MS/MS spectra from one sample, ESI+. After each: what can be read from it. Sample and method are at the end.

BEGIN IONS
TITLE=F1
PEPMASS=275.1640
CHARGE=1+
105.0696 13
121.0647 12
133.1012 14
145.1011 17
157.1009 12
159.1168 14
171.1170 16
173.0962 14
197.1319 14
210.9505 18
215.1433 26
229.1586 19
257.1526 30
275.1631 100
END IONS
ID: Ion formula C17H23O3+; adduct and structure open. tR 522 s.
Peaks:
  105.0696 C8H9+
  121.0647 C8H9O+
  133.1012 C10H13+
  145.1011 C11H13+
  157.1009 C12H13+
  159.1168 C12H15+
  171.1170 C13H15+
  173.0962 C12H13O+
  197.1319 C15H17+ (C2H6O3 lost)
  215.1433 C15H19O+ (C2H4O2 lost)
  229.1586 C16H21O+ (CH2O2 lost)
  257.1526 C17H21O2+ (H2O lost)
  275.1631 C17H23O3+ (precursor)

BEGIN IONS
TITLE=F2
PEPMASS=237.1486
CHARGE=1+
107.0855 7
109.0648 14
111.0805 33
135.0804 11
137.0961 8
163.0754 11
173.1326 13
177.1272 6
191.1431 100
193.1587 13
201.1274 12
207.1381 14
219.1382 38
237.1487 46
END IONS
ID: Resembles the [M+H]+ spectrum of Terrecyclic Acid (C=C1C(=O)CC2C3CCC(C(=O)O)C12CC3(C)C, m/z 249.1485); the precursor differs by -C. Likely C14H20O3, observed as [M+H]+. The scaffold is a hypothesis. tR 518 s.
Peaks:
  107.0855 C8H11+
  109.0648 C7H9O+
  111.0805 C7H11O+
  135.0804 C9H11O+
  163.0754 C10H11O2+ (C4H10O lost)
  173.1326 C13H17+ (CH2O2 + H2O lost)
  177.1272 C12H17O+ (C2H4O2 lost)
  191.1431 C13H19O+ (CH2O2 lost)
  201.1274 C14H17O+ (2 H2O lost)
  207.1381 C13H19O2+ (CH2O lost)
  219.1382 C14H19O2+ (H2O lost)
  237.1487 C14H21O3+ (precursor)

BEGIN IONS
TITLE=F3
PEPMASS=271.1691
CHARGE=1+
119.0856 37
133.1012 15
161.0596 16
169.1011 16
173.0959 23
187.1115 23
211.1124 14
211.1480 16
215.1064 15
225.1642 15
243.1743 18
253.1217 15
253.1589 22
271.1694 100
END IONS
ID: Ion formula C18H23O2+; adduct and structure open. tR 534 s.
Peaks:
  119.0856 C9H11+
  133.1012 C10H13+
  161.0596 C10H9O2+
  169.1011 C13H13+
  173.0959 C12H13O+ (C6H10O lost)
  187.1115 C13H15O+ (C5H8O lost)
  211.1124 C15H15O+ (C3H8O lost)
  211.1480 C16H19+ (C2H4O2 lost)
  215.1064 C14H15O2+ (C4H8 lost)
  225.1642 C17H21+ (CH2O2 lost)
  243.1743 C17H23O+ (CO lost)
  253.1589 C18H21O+ (H2O lost)
  271.1694 C18H23O2+ (precursor)

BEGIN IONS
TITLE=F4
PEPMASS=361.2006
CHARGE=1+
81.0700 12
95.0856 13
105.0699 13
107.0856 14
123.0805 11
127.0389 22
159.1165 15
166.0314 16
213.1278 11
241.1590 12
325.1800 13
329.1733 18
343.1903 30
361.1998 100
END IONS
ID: Ion formula C21H29O5+; adduct and structure open. tR 528 s.
Peaks:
  81.0700 C6H9+
  95.0856 C7H11+
  105.0699 C8H9+
  107.0856 C8H11+
  123.0805 C8H11O+
  127.0389 C6H7O3+
  159.1165 C12H15+
  213.1278 C15H17O+
  241.1590 C17H21O+
  325.1800 C21H25O3+ (2 H2O lost)
  343.1903 C21H27O4+ (H2O lost)
  361.1998 C21H29O5+ (precursor)

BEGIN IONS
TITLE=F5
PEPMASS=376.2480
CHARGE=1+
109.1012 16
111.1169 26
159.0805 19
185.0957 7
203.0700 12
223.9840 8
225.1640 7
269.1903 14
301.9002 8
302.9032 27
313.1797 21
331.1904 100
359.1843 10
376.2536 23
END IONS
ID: Ion formula C22H34NO4+; adduct and structure open. tR 539 s.
Peaks:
  109.1012 C8H13+
  111.1169 C8H15+
  159.0805 C11H11O+
  185.0957 C13H13O+
  203.0700 C12H11O3+
  225.1640 C17H21+
  269.1903 C19H25O+
  313.1797 C20H25O3+ (C2H9NO lost)
  331.1904 C20H27O4+ (C2H7N lost)

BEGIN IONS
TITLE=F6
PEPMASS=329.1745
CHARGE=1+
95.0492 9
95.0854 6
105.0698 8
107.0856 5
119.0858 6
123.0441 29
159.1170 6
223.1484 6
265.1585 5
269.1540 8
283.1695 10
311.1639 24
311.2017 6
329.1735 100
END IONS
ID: Ion formula C20H25O4+; adduct and structure open. tR 519 s.
Peaks:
  95.0492 C6H7O+
  95.0854 C7H11+
  105.0698 C8H9+
  107.0856 C8H11+
  119.0858 C9H11+
  123.0441 C7H7O2+
  159.1170 C12H15+
  223.1484 C17H19+
  265.1585 C19H21O+ (CH2O2 + H2O lost)
  269.1540 C18H21O2+ (C2H4O2 lost)
  283.1695 C19H23O2+ (CH2O2 lost)
  311.1639 C20H23O3+ (H2O lost)
  329.1735 C20H25O4+ (precursor)

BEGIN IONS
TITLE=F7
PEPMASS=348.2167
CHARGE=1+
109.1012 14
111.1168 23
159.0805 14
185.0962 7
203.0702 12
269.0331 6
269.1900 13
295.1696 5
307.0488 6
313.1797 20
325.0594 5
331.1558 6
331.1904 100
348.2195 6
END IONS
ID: Ion C20H30NO4+, likely [M+NH4]+ of C20H26O4; structure open. tR 539 s.
Peaks:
  109.1012 C8H13+
  111.1168 C8H15+
  159.0805 C11H11O+
  185.0962 C13H13O+
  203.0702 C12H11O3+
  269.1900 C19H25O+ (CH5NO3 lost)
  295.1696 C20H23O2+ (2 H2O + NH3 lost)
  313.1797 C20H25O3+ (H2O + NH3 lost)
  331.1904 C20H27O4+ (NH3 lost)
  348.2195 C20H30NO4+ (precursor)

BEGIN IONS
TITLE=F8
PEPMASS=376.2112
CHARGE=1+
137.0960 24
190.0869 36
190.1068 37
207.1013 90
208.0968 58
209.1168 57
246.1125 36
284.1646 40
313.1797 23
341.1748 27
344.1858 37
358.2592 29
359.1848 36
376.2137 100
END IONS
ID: Ion formula C21H30NO5+; adduct and structure open. tR 527 s.
Peaks:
  137.0960 C9H13O+
  190.0869 C11H12NO2+
  190.1068 C8H16NO4+
  207.1013 C12H15O3+
  208.0968 C11H14NO3+
  209.1168 C12H17O3+
  246.1125 C14H16NO3+
  284.1646 C18H22NO2+ (C3H8O3 lost)
  313.1797 C20H25O3+ (CH5NO2 lost)
  341.1748 C21H25O4+ (H2O + NH3 lost)
  344.1858 C20H26NO4+ (CH4O lost)
  359.1848 C21H27O5+ (NH3 lost)
  376.2137 C21H30NO5+ (precursor)

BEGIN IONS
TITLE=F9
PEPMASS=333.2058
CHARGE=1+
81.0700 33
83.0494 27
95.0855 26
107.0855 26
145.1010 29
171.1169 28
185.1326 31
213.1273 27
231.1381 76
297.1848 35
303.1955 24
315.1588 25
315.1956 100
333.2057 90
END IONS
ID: Ion formula C20H29O4+; adduct and structure open. tR 524 s.
Peaks:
  81.0700 C6H9+
  83.0494 C5H7O+
  95.0855 C7H11+
  107.0855 C8H11+
  145.1010 C11H13+
  171.1169 C13H15+
  185.1326 C14H17+
  213.1273 C15H17O+
  231.1381 C15H19O2+
  297.1848 C20H25O2+ (2 H2O lost)
  303.1955 C19H27O3+ (CH2O lost)
  315.1956 C20H27O3+ (H2O lost)
  333.2057 C20H29O4+ (precursor)

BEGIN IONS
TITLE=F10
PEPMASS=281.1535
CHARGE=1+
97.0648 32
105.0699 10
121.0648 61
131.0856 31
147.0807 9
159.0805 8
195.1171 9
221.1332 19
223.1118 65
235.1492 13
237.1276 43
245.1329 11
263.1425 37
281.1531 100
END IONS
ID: Ion formula C19H21O2+; adduct and structure open. tR 535 s.
Peaks:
  97.0648 C6H9O+
  105.0699 C8H9+
  121.0648 C8H9O+
  131.0856 C10H11+
  147.0807 C10H11O+
  159.0805 C11H11O+
  195.1171 C15H15+ (C4H6O2 lost)
  221.1332 C17H17+ (C2H4O2 lost)
  223.1118 C16H15O+ (C3H6O lost)
  237.1276 C17H17O+ (C2H4O lost)
  245.1329 C19H17+ (2 H2O lost)
  263.1425 C19H19O+ (H2O lost)
  281.1531 C19H21O2+ (precursor)

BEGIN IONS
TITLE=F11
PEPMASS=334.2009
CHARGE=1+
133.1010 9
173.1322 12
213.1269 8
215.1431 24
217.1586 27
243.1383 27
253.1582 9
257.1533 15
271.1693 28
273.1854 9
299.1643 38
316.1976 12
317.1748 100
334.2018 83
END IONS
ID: Ion C19H28NO4+, likely [M+NH4]+ of C19H24O4; structure open. tR 523 s.
Peaks:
  133.1010 C10H13+
  173.1322 C13H17+
  213.1269 C15H17O+
  215.1431 C15H19O+
  217.1586 C15H21O+
  243.1383 C16H19O2+ (C3H9NO2 lost)
  253.1582 C18H21O+ (CH7NO3 lost)
  257.1533 C17H21O2+ (C2H7NO2 lost)
  271.1693 C18H23O2+ (CH5NO2 lost)
  273.1854 C18H25O2+ (CH3NO2 lost)
  299.1643 C19H23O3+ (H2O + NH3 lost)
  317.1748 C19H25O4+ (NH3 lost)
  334.2018 C19H28NO4+ (precursor)

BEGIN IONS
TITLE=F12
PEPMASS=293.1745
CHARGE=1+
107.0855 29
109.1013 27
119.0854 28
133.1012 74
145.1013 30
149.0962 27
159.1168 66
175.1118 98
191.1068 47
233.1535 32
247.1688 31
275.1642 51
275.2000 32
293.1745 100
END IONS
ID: Ion formula C17H25O4+; adduct and structure open. tR 527 s.
Peaks:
  107.0855 C8H11+
  109.1013 C8H13+
  119.0854 C9H11+
  133.1012 C10H13+
  145.1013 C11H13+
  149.0962 C10H13O+
  159.1168 C12H15+
  175.1118 C12H15O+
  191.1068 C12H15O2+
  233.1535 C15H21O2+ (C2H4O2 lost)
  247.1688 C16H23O2+ (CH2O2 lost)
  275.1642 C17H23O3+ (H2O lost)
  293.1745 C17H25O4+ (precursor)

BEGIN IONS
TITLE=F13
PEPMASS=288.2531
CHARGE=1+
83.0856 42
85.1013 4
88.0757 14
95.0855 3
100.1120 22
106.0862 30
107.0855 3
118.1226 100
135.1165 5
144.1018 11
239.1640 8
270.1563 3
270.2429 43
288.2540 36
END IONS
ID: Ion C16H34NO3+, likely [M+H]+ of C16H33NO3; structure open. tR 539 s.
Peaks:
  83.0856 C6H11+
  88.0757 C4H10NO+
  100.1120 C6H14N+
  106.0862 C4H12NO2+
  118.1226 C6H16NO+
  135.1165 C10H15+
  144.1018 C7H14NO2+
  270.2429 C16H32NO2+ (H2O lost)
  288.2540 C16H34NO3+ (precursor)

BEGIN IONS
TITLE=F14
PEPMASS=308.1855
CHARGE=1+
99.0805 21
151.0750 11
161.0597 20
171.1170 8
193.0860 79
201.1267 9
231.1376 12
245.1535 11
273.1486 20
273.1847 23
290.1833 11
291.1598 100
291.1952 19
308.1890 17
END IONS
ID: Ion C17H26NO4+, likely [M+NH4]+ of C17H22O4; structure open. tR 537 s.
Peaks:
  99.0805 C6H11O+
  151.0750 C9H11O2+
  161.0597 C10H9O2+
  171.1170 C13H15+
  193.0860 C11H13O3+
  201.1267 C14H17O+
  231.1376 C15H19O2+ (C2H7NO2 lost)
  245.1535 C16H21O2+ (CH5NO2 lost)
  273.1486 C17H21O3+ (H2O + NH3 lost)
  291.1598 C17H23O4+ (NH3 lost)
  308.1890 C17H26NO4+ (precursor)

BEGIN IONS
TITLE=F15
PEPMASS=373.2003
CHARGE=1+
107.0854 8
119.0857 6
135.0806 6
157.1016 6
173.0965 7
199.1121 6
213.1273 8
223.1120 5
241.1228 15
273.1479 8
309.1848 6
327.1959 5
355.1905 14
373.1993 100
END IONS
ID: Ion formula C22H29O5+; adduct and structure open. tR 514 s.
Peaks:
  107.0854 C8H11+
  119.0857 C9H11+
  135.0806 C9H11O+
  157.1016 C12H13+
  173.0965 C12H13O+
  199.1121 C14H15O+
  213.1273 C15H17O+
  223.1120 C16H15O+
  241.1228 C16H17O2+
  273.1479 C17H21O3+
  309.1848 C21H25O2+ (CH2O2 + H2O lost)
  327.1959 C21H27O3+ (CH2O2 lost)
  355.1905 C22H27O4+ (H2O lost)
  373.1993 C22H29O5+ (precursor)

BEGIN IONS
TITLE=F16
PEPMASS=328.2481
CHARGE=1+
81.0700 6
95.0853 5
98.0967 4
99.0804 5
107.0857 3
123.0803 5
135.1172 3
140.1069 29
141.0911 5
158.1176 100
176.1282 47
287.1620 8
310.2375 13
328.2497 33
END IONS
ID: C18H33NO4, [M+H]+: CC(C)CC1NC(=O)CCCCCCCC(C)OC(=O)CC1O or an isomer (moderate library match). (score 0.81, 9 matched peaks). tR 537 s.
Peaks:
  107.0857 C8H11+
  123.0803 C8H11O+
  135.1172 C10H15+
  140.1069 C8H14NO+
  158.1176 C8H16NO2+
  176.1282 C8H18NO3+
  310.2375 C18H32NO3+ (H2O lost)
  328.2497 C18H34NO4+ (precursor)

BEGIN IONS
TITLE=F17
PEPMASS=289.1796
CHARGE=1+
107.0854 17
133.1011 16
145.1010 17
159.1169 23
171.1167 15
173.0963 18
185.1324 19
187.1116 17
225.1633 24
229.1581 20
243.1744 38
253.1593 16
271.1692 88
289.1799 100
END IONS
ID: Ion formula C18H25O3+; adduct and structure open. tR 524 s.
Peaks:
  107.0854 C8H11+
  133.1011 C10H13+
  145.1010 C11H13+
  159.1169 C12H15+
  171.1167 C13H15+
  173.0963 C12H13O+
  185.1324 C14H17+
  187.1116 C13H15O+
  225.1633 C17H21+ (CH2O2 + H2O lost)
  229.1581 C16H21O+ (C2H4O2 lost)
  243.1744 C17H23O+ (CH2O2 lost)
  253.1593 C18H21O+ (2 H2O lost)
  271.1692 C18H23O2+ (H2O lost)
  289.1799 C18H25O3+ (precursor)

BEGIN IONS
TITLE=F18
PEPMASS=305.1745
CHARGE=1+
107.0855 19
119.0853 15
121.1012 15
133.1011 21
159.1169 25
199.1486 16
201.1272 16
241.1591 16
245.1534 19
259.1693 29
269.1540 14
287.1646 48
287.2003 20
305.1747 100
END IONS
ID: Ion formula C18H25O4+; adduct and structure open. tR 525 s.
Peaks:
  107.0855 C8H11+
  119.0853 C9H11+
  121.1012 C9H13+
  133.1011 C10H13+
  159.1169 C12H15+
  199.1486 C15H19+
  201.1272 C14H17O+
  241.1591 C17H21O+ (CH2O2 + H2O lost)
  245.1534 C16H21O2+ (C2H4O2 lost)
  259.1693 C17H23O2+ (CH2O2 lost)
  269.1540 C18H21O2+ (2 H2O lost)
  287.1646 C18H23O3+ (H2O lost)
  305.1747 C18H25O4+ (precursor)

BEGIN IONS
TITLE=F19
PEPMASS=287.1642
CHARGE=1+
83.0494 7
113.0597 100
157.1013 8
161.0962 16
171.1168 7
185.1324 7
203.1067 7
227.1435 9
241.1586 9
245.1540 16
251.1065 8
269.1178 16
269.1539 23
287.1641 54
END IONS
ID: Ion formula C18H23O3+; adduct and structure open. tR 518 s.
Peaks:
  83.0494 C5H7O+
  113.0597 C6H9O2+
  157.1013 C12H13+
  161.0962 C11H13O+
  171.1168 C13H15+
  185.1324 C14H17+
  203.1067 C13H15O2+ (C5H8O lost)
  227.1435 C16H19O+ (C2H4O2 lost)
  241.1586 C17H21O+ (CH2O2 lost)
  245.1540 C16H21O2+ (C2H2O lost)
  269.1539 C18H21O2+ (H2O lost)
  287.1641 C18H23O3+ (precursor)

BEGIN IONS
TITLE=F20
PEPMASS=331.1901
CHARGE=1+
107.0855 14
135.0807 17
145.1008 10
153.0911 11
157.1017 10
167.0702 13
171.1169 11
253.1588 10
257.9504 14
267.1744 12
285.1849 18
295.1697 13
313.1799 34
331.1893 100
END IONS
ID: Ion formula C20H27O4+; adduct and structure open. tR 532 s.
Peaks:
  107.0855 C8H11+
  135.0807 C9H11O+
  145.1008 C11H13+
  153.0911 C9H13O2+
  157.1017 C12H13+
  167.0702 C9H11O3+
  171.1169 C13H15+
  253.1588 C18H21O+ (C2H6O3 lost)
  267.1744 C19H23O+ (CH2O2 + H2O lost)
  285.1849 C19H25O2+ (CH2O2 lost)
  295.1697 C20H23O2+ (2 H2O lost)
  313.1799 C20H25O3+ (H2O lost)
  331.1893 C20H27O4+ (precursor)

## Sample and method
Source given for the study: environmental samples
Mass spectrometer: Q Exactive
Study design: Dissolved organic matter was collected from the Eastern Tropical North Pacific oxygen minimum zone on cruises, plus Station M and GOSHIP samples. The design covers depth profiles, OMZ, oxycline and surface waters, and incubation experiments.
Sample metadata: method: C18 reverse phase, Q Exactive, positive ESI; setting: oxycline; extract: solid phase extraction (PPL), methanol; material: dissolved organic matter from seawater (PPL extract)
Dataset: Lab ETNP 2017 and 2018
Accession: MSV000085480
